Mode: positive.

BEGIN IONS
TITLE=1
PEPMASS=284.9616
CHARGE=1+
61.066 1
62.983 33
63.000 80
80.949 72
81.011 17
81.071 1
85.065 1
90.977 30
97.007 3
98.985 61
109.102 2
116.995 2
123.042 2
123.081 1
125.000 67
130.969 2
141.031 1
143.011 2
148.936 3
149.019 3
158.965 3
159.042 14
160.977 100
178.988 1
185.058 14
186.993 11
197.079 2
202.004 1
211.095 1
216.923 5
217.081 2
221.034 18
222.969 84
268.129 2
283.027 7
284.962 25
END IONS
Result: [M+H]+ of C6H12Cl3O4P: Tris(2-chloroethyl) phosphate, O=P(OCCCl)(OCCCl)OCCCl. Likely class: Organic phosphoric acids and derivatives. Elutes at 31.0 min. CE 27.5.
Ranked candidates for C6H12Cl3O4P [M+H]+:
  Tris(2-chloroethyl) phosphate, O=P(OCCCl)(OCCCl)OCCCl 0.99
  not listed 0.01

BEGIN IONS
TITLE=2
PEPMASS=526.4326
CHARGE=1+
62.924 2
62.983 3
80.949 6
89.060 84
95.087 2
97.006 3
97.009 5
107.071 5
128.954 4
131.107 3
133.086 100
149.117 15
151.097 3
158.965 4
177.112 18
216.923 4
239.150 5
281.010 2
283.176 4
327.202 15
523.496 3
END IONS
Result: Peaks explained: 327.202 C14H31O8+, 239.150 C10H23O6+, 149.117 C7H17O3+. Likely formula C27H56O8 ([M+NH4]+, ion C27H60NO8+). Elutes at 31.0 min. CE 27.5.
Ranked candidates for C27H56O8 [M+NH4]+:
  CCCCCCCCCCCCCOCCOCCOCCOCCOCCOCCOCCO 0.27
  CC(C)CCCCCCCCCCOCCOCCOCCOCCOCCOCCOCCO 0.07
  CCCCCCCCCCCC(C)OCCOCCOCCOCCOCCOCCOCCO (in silico) 0.04
  not listed 0.62

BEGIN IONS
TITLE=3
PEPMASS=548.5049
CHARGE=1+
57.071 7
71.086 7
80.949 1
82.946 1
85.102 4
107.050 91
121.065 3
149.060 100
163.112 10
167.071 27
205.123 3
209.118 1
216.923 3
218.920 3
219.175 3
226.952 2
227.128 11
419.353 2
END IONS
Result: Peaks explained: 149.060 C9H9O2+, 107.050 C7H7O+. Composition C35H66NO3+; not identified further. Likely class: Fatty Acyls. Elutes at 31.0 min. CE 27.5.

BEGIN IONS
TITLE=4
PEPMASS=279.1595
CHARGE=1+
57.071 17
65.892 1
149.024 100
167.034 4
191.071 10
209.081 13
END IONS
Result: Assigned ions: 209.081 C11H13O4+, 191.071 C11H11O3+, 149.024 C8H5O3+, 57.071 C4H9+. Likely formula C16H22O4 ([M+H]+, ion C16H23O4+). Elutes at 31.1 min. CE 27.5.
Ranked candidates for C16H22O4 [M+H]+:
  2-O-pentan-2-yl 1-O-propyl benzene-1,2-dicarboxylate, CCCOC(=O)c1ccccc1C(=O)OC(C)CCC 0.06
  Dibutyl phthalate, CCCCOC(=O)c1ccccc1C(=O)OCCCC 0.04
  Diisobutyl phthalate, CC(C)COC(=O)c1ccccc1C(=O)OCC(C)C 0.03
  not listed 0.87

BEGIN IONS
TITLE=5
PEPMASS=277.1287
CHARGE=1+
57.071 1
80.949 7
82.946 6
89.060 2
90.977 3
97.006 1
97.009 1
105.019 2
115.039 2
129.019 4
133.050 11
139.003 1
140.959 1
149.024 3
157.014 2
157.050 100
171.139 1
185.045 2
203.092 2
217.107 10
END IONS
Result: Fragment formulas: 157.050 C7H9O4+, 133.050 C5H9O4+. Putatively Triethyl citrate (C12H20O7, [M+H]+): CCOC(=O)CC(O)(CC(=O)OCC)C(=O)OCC. Elutes at 31.1 min. CE 27.5.

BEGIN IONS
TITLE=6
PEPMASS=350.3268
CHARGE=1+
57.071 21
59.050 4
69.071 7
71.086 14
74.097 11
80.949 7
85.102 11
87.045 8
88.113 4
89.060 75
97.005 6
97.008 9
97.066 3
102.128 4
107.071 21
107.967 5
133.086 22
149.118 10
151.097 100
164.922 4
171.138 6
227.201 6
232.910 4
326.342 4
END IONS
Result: Main product ions: 151.097 C6H15O4+, 107.071 C4H11O3+. Likely formula C19H40O4 ([M+NH4]+, ion C19H44NO4+). Elutes at 31.1 min. CE 27.5.
Ranked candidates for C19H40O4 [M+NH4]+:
  2-[2-(2-tridecoxyethoxy)ethoxy]ethanol, CCCCCCCCCCCCCOCCOCCOCCO 0.50
  2-[2-(2-tridecan-2-yloxyethoxy)ethoxy]ethanol, CCCCCCCCCCCC(C)OCCOCCOCCO 0.07
  2-[2-[2-(11-methyldodecoxy)ethoxy]ethoxy]ethanol, CC(C)CCCCCCCCCCOCCOCCOCCO 0.03
  not listed 0.40

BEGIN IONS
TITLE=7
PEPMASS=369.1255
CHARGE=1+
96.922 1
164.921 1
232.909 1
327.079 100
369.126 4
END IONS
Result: Likely formula C21H21O4P ([M+H]+, ion C21H22O4P+). Elutes at 31.1 min. CE 27.5.
Ranked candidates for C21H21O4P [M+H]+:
  2-Isopropylphenyl diphenyl phosphate, CC(C)c1ccccc1OP(=O)(Oc1ccccc1)Oc1ccccc1 0.16
  not listed 0.84

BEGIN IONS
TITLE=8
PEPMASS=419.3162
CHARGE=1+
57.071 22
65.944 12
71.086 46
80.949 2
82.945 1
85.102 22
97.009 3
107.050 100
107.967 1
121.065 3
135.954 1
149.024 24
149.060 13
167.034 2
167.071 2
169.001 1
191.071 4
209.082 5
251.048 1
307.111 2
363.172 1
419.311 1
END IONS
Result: Fragment formulas: 107.050 C7H7O+, 71.086 C5H11+. Likely formula C26H42O4 ([M+H]+, ion C26H43O4+). Elutes at 31.2 min. CE 27.5.

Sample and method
Organism or sample type: Homo sapiens
MS platform: Thermo Q Exactive Orbitrap
Study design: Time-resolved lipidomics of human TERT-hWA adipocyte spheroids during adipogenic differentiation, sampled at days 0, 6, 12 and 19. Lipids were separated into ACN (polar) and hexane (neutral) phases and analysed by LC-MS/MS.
Sample: method: hexane phase; reversed phase C18; positive mode; extract: hexane phase; treatment: adipogenic differentiation cocktail; strain: TERT-hWA; material: Adipocyte spheroids; time: day 0
Data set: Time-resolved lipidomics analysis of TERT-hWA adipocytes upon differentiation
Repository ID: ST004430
